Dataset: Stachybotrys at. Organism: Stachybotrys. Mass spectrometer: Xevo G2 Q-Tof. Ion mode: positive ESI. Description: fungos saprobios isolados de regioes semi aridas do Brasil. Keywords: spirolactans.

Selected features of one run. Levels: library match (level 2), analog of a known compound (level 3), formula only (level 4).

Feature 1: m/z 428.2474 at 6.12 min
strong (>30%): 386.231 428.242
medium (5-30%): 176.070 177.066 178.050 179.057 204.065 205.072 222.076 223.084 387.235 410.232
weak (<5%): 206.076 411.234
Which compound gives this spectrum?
Likely formula C25H33NO5 ([M+H]+, ion C25H34NO5+). Likely class: Isoindoles and derivatives. Confidence 0.91.

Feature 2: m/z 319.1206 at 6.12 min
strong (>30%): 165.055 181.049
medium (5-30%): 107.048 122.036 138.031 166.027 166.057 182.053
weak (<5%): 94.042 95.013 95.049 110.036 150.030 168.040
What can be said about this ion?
Tentative: Dechlorogriseofulvin (C17H18O6, [M+H]+), O1c2cc(OC)cc(OC)c2C(=O)C12C(OC)=CC(=O)CC2C, or a close isomer.

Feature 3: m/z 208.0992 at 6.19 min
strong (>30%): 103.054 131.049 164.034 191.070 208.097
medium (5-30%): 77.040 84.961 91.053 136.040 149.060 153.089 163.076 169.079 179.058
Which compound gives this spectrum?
Composition C11H14NO3+; not identified further. Confidence 0.99.
